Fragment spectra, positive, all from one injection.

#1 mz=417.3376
69.070,26.0 (C5H9+)
95.085,36.7 (C7H11+)
107.086,23.9 (C8H11+)
109.102,27.0 (C8H13+)
147.117,29.6 (C11H15+)
255.211,52.1 (C19H27+)
273.222,100.0 (C19H29O+)
381.316,28.2 (C27H41O+)
399.326,49.4 (C27H43O2+)
417.337,78.2 (precursor)
Call: Likely formula C27H44O3 ([M+H]+, ion C27H45O3+). Likely class: Steroids and steroid derivatives. Retention time: 6.6 min.

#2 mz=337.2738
55.055,14.7 (C4H7+)
57.034,15.7 (C3H5O+)
67.055,35.0 (C5H7+)
69.070,30.7 (C5H9+)
81.070,50.3 (C6H9+)
83.086,21.3 (C6H11+)
95.086,53.8 (C7H11+)
109.101,30.4 (C8H13+)
123.117,16.5 (C9H15+)
337.274,100.0 (precursor)
Call: The ion is C21H37O3+. Retention time: 6.0 min.

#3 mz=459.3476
69.070,23.5 (C5H9+)
81.070,25.1 (C6H9+)
95.086,39.3 (C7H11+)
109.101,27.1 (C8H13+)
121.102,19.5 (C9H13+)
165.092,19.3 (C10H13O2+)
395.332,29.6 (C28H43O+)
413.341,19.4
423.324,36.0
459.347,100.0 (precursor)
Call: The ion is C29H47O4+. Likely class: Steroids and steroid derivatives. Retention time: 6.8 min.

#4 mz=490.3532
60.081,16.5 (C3H10N+)
67.055,9.6 (C5H7+)
79.055,6.9 (C6H7+)
81.070,7.7 (C6H9+)
85.029,100.0 (C4H5O2+)
91.054,7.0 (C7H7+)
93.070,11.3 (C7H9+)
95.086,8.4 (C7H11+)
144.102,7.3 (C7H14NO2+)
490.354,66.0 (precursor)
Call: The ion is C29H48NO5+. Retention time: 5.1 min.

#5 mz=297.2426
57.070,38.0 (C4H9+)
67.055,42.6 (C5H7+)
71.086,32.1 (C5H11+)
81.070,69.1 (C6H9+)
95.086,58.0 (C7H11+)
99.081,32.1 (C6H11O+)
109.101,50.2 (C8H13+)
169.123,100.0 (C10H17O2+)
279.232,53.6 (C18H31O2+)
297.241,65.9 (precursor)
Call: Tentative: FA 18:2;O (C18H32O3, [M+H]+). Retention time: 5.6 min.

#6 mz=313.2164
95.086,36.6 (C7H11+)
193.122,18.3 (C12H17O2+)
201.091,11.4 (C13H13O2+)
217.123,30.4 (C14H17O2+)
219.138,16.2 (C14H19O2+)
231.139,16.3 (C15H19O2+)
233.154,15.5 (C15H21O2+)
257.154,20.1 (C17H21O2+)
271.170,11.1 (C18H23O2+)
313.216,100.0 (precursor)
Call: The ion is C21H29O2+. Retention time: 5.3 min.

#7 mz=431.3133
105.034,9.5 (C7H5O+)
106.050,43.1 (C3H8NO3+)
116.035,9.0 (C4H6NO3+)
145.061,100.0 (C5H9N2O3+)
163.074,13.4
280.264,14.2 (C18H34NO+)
298.274,20.0 (C18H36NO2+)
326.269,23.2 (C19H36NO3+)
395.291,14.3 (C22H39N2O4+)
413.302,29.3 (C22H41N2O5+)
Call: Likely formula C22H42N2O6 ([M+H]+, ion C22H43N2O6+). Likely class: Carboxylic acids and derivatives. Retention time: 5.3 min.
Candidates for C22H42N2O6 [M+H]+, with the chance of each: N-3-hydroxy-13-methyl-hexadecanoyl glycyl-serine, CC(C)CCCCCCCCCCCC(O)CC(=O)NCC(=O)NC(CO)C(=O)O (0.30) | CCCCCCCCCCCCCCC(O)CC(=O)NCC(=O)NC(CO)C(=O)O (in silico) (0.03) | CCCC(C)CCCCCCCCCC(O)CC(=O)NCC(=O)NC(CO)C(=O)O (0.03) | other (0.64)

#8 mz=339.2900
55.055,22.9 (C4H7+)
57.070,20.7 (C4H9+)
67.055,21.0 (C5H7+)
69.070,50.2 (C5H9+)
81.070,31.3 (C6H9+)
83.086,42.4 (C6H11+)
95.086,39.9 (C7H11+)
97.101,30.1 (C7H13+)
121.101,22.1 (C9H13+)
339.290,100.0 (precursor)
Call: The ion is C21H39O3+. Retention time: 6.4 min.

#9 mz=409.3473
57.070,62.4 (C4H9+)
71.086,65.3 (C5H11+)
81.070,30.8 (C6H9+)
85.101,39.3 (C6H13+)
95.086,49.6 (C7H11+)
109.101,60.9 (C8H13+)
121.102,27.3 (C9H13+)
133.101,29.0 (C10H13+)
165.091,26.1
409.349,100.0 (precursor)
Call: Tentative composition C29H45O+. Retention time: 6.9 min.

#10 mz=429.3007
85.065,12.1 (C5H9O+)
97.065,41.2 (C6H9O+)
109.065,14.0 (C7H9O+)
113.060,10.8 (C6H9O2+)
173.133,21.9 (C13H17+)
179.071,14.7 (C10H11O3+)
269.190,100.0 (C19H25O+)
353.248,21.0 (C24H33O2+)
411.289,20.2 (C27H39O3+)
429.299,47.9 (precursor)
Call: The ion is C27H41O4+. Retention time: 5.4 min.

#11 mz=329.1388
81.070,26.6 (C6H9+)
95.086,14.5 (C7H11+)
107.085,12.0 (C8H11+)
119.049,37.4 (C8H7O+)
131.086,10.6 (C10H11+)
145.101,11.4 (C11H13+)
149.060,75.3 (C9H9O2+)
163.076,100.0 (C10H11O2+)
173.133,14.5 (C13H17+)
311.236,11.6
Call: The ion is C19H21O5+. Retention time: 5.1 min.

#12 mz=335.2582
67.055,54.8 (C5H7+)
79.055,22.7 (C6H7+)
81.070,67.3 (C6H9+)
93.070,36.6 (C7H9+)
95.086,64.1 (C7H11+)
107.086,24.5 (C8H11+)
109.101,34.3 (C8H13+)
121.101,27.6 (C9H13+)
135.117,21.2 (C10H15+)
335.259,100.0 (precursor)
Call: The ion is C21H35O3+. Retention time: 5.7 min.

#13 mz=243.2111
121.101,7.0 (C9H13+)
131.086,24.6 (C10H11+)
133.101,7.1 (C10H13+)
145.101,16.7 (C11H13+)
147.117,6.6 (C11H15+)
159.117,17.0 (C12H15+)
161.133,9.9 (C12H17+)
173.133,22.6 (C13H17+)
187.148,12.8 (C14H19+)
243.211,100.0 (precursor)
Call: The ion is C18H27+. Retention time: 6.2 min.

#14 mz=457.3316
69.070,8.3 (C5H9+)
81.070,9.1 (C6H9+)
95.086,13.0 (C7H11+)
109.101,8.9 (C8H13+)
165.091,100.0 (C10H13O2+)
177.091,8.3 (C11H13O2+)
191.107,8.5 (C12H15O2+)
203.107,14.7 (C13H15O2+)
205.123,21.6 (C13H17O2+)
439.321,11.1 (C29H43O3+)
Call: The ion is C29H45O4+. Likely class: Prenol lipids. Retention time: 5.3 min.

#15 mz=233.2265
67.055,46.9 (C5H7+)
79.054,21.1 (C6H7+)
81.070,56.0 (C6H9+)
93.070,35.8 (C7H9+)
95.086,55.5 (C7H11+)
107.086,26.0 (C8H11+)
121.101,100.0 (C9H13+)
135.117,92.6 (C10H15+)
149.133,28.4 (C11H17+)
233.227,97.3 (precursor)
Call: The ion is C17H29+. Retention time: 5.8 min.

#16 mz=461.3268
57.070,24.4 (C4H9+)
69.070,25.6 (C5H9+)
71.086,28.3 (C5H11+)
81.070,20.3 (C6H9+)
83.086,21.5 (C6H11+)
85.102,21.8 (C6H13+)
95.086,24.1 (C7H11+)
109.101,23.6 (C8H13+)
401.306,42.2 (C26H41O3+)
443.315,100.0 (C28H43O4+)
Call: The ion is C28H45O5+. Retention time: 6.7 min.

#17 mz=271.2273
69.070,42.4 (C5H9+)
73.065,100.0 (C4H9O+)
81.070,49.8 (C6H9+)
83.086,34.8 (C6H11+)
95.086,78.5 (C7H11+)
109.101,60.5 (C8H13+)
139.039,35.6
141.055,31.3
199.097,38.0
253.195,32.7
Call: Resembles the [M+H]+ spectrum of FA 18:2;O (m/z 297.2424); the precursor differs by -C2H2. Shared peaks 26, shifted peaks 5. So [M+H]+ of C16H30O3. The scaffold is a hypothesis. Retention time: 5.2 min.

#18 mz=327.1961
81.070,8.2 (C6H9+)
93.070,7.1 (C7H9+)
95.086,7.1 (C7H11+)
107.086,7.1 (C8H11+)
131.086,6.9 (C10H11+)
221.117,7.2 (C13H17O3+)
253.122,8.7 (C17H17O2+)
309.187,13.5
312.172,17.2 (C20H24O3+•)
327.197,100.0 (precursor)
Call: The ion is C21H27O3+. Retention time: 5.1 min.

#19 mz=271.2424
81.070,11.6 (C6H9+)
95.086,15.7 (C7H11+)
109.101,17.3 (C8H13+)
121.101,11.5 (C9H13+)
149.133,12.6 (C11H17+)
161.133,17.4 (C12H17+)
163.148,11.6 (C12H19+)
175.148,13.6 (C13H19+)
215.180,15.7 (C16H23+)
271.242,100.0 (precursor)
Call: The ion is C20H31+. Retention time: 5.4 min.

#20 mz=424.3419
55.055,4.4 (C4H7+)
57.070,4.4 (C4H9+)
60.081,13.2 (C3H10N+)
69.070,9.0 (C5H9+)
71.086,4.3 (C5H11+)
83.086,5.5 (C6H11+)
85.029,100.0 (C4H5O2+)
89.060,5.7
95.086,4.3 (C7H11+)
424.343,47.7 (precursor)
Call: The ion is C25H46NO4+. Likely class: Fatty Acyls. Retention time: 5.5 min.

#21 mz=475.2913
123.008,17.0
141.018,63.2 (C6H5O4+)
159.029,47.7 (C6H7O5+)
169.013,52.0 (C7H5O5+)
187.024,100.0 (C7H7O6+)
215.019,40.1 (C8H7O7+)
251.047,24.4
271.082,14.3
307.110,23.4
363.172,34.5
Call: Likely formula C24H42O9 ([M+H]+, ion C24H43O9+). Likely class: Carboxylic acids and derivatives. Retention time: 6.1 min.

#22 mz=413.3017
69.070,10.2 (C5H9+)
81.070,12.0 (C6H9+)
95.086,13.3 (C7H11+)
97.101,9.4 (C7H13+)
109.101,10.7 (C8H13+)
116.035,15.7 (C4H6NO3+)
123.117,9.7 (C9H15+)
145.061,100.0 (C5H9N2O3+)
395.290,12.6 (C22H39N2O4+)
413.301,26.3 (precursor)
Call: Tentative composition C22H41N2O5+. Another ion of the same compound would help confirm this. Retention time: 5.3 min.

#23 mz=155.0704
67.055,6.7 (C5H7+)
71.050,7.5
72.937,4.5
95.049,100.0 (C6H7O+)
97.065,10.9
113.964,8.8
123.044,4.5 (C7H7O2+)
125.060,7.2
127.075,23.2 (C7H11O2+)
155.070,43.6 (precursor)
Call: Level 3: related to the [M+H]+ ion of 3,4-Dimethoxy-5-hydroxybenzaldehyde, COc1cc(C=O)cc(O)c1OC, with -CO (-27.9949 Da). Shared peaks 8, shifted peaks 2. So [M+H]+ of C8H10O3. The formula is firmer than the structure. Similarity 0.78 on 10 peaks. Retention time: 5.2 min.

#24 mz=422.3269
60.081,20.2 (C3H10N+)
67.055,12.4 (C5H7+)
69.070,7.1 (C5H9+)
81.070,17.9 (C6H9+)
85.029,100.0 (C4H5O2+)
93.070,6.1 (C7H9+)
95.086,18.6 (C7H11+)
109.101,11.0 (C8H13+)
144.102,6.5 (C7H14NO2+)
422.327,71.2 (precursor)
Call: The ion is C25H44NO4+. Likely class: Fatty Acyls. Retention time: 5.3 min.

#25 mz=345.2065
119.086,16.5 (C9H11+)
123.044,7.2 (C7H7O2+)
187.076,9.0 (C12H11O2+)
193.123,26.5 (C12H17O2+)
217.123,6.6 (C14H17O2+)
229.123,10.8 (C15H17O2+)
257.154,8.1 (C17H21O2+)
299.201,75.6 (C20H27O2+)
327.196,100.0 (C21H27O3+)
345.207,68.4 (precursor)
Call: [M+H]+ of C21H28O4. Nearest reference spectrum 11-Nor-9-carboxy-.DELTA.9-THC, C1CC(C(=O)O)=CC2c3c(O)cc(CCCCC)cc3OC(C)(C)C12; the fit is partial, so an isomer is as likely. (Organoheterocyclic compounds / Benzopyrans). Retention time: 5.4 min.

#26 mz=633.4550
57.070,7.5 (C4H9+)
71.086,5.9 (C5H11+)
85.101,6.4 (C6H13+)
87.044,6.5 (C4H7O2+)
89.060,18.0 (C4H9O2+)
121.065,4.4 (C8H9O+)
133.086,13.0 (C6H13O3+)
177.113,4.5 (C8H17O4+)
333.279,3.4 (C22H37O2+)
633.456,100.0 (precursor)
Call: Likely formula C32H66O10 ([M+Na]+, ion C32H66NaO10+). Likely class: Organooxygen compounds. Another ion of the same compound would help confirm this. Retention time: 6.3 min.

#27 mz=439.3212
81.070,22.9 (C6H9+)
95.086,25.0 (C7H11+)
97.101,21.6 (C7H13+)
107.086,20.4 (C8H11+)
109.101,19.7 (C8H13+)
121.101,18.5 (C9H13+)
165.091,100.0 (C10H13O2+)
203.107,25.6 (C13H15O2+)
205.123,20.8 (C13H17O2+)
217.123,55.8 (C14H17O2+)
Call: Tentative composition C29H43O3+. Likely class: Prenol lipids. Retention time: 5.3 min.

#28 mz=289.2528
81.070,27.9 (C6H9+)
95.086,37.8 (C7H11+)
107.086,19.2 (C8H11+)
109.101,31.8 (C8H13+)
121.101,20.7 (C9H13+)
123.117,20.5 (C9H15+)
135.117,18.5 (C10H15+)
149.133,30.3 (C11H17+)
271.242,28.2 (C20H31+)
289.253,100.0 (precursor)
Call: The ion is C20H33O+. Retention time: 5.4 min.

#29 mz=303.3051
67.055,19.4 (C5H7+)
81.070,34.4 (C6H9+)
93.070,23.2 (C7H9+)
95.086,42.1 (C7H11+)
107.086,24.7 (C8H11+)
109.101,26.1 (C8H13+)
121.101,50.6 (C9H13+)
135.117,41.1 (C10H15+)
149.133,25.8 (C11H17+)
303.305,100.0 (precursor)
Call: The ion is C22H39+. Retention time: 6.7 min.

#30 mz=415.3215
69.070,22.4
109.101,10.0 (C8H13+)
121.101,15.7 (C9H13+)
133.101,8.7 (C10H13+)
147.117,13.9 (C11H15+)
157.101,21.6 (C12H13+)
159.117,14.1 (C12H15+)
253.195,57.6 (C19H25+)
271.206,100.0 (C19H27O+)
415.319,18.3 (precursor)
Call: diosgenin, C27H42O3, [M+H]+, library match (level 2). SMILES C12CCC3(C)C(CC4OC5(CCC(C)CO5)C(C)C43)C1CC=C1CC(O)CCC12C. Retention time: 6.8 min.

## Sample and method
Species: Homo sapiens
Mass spectrometer: Q Exactive
Run details: clinical group: Staphylococcus aureus device infection; extract: ethanol-water (9:1); treatment: bacteriophage therapy with antibiotics; method: C18 reverse phase, positive ESI, Q Exactive; material: feces swab; time: day 6
Project: Bacteriophage
Keywords: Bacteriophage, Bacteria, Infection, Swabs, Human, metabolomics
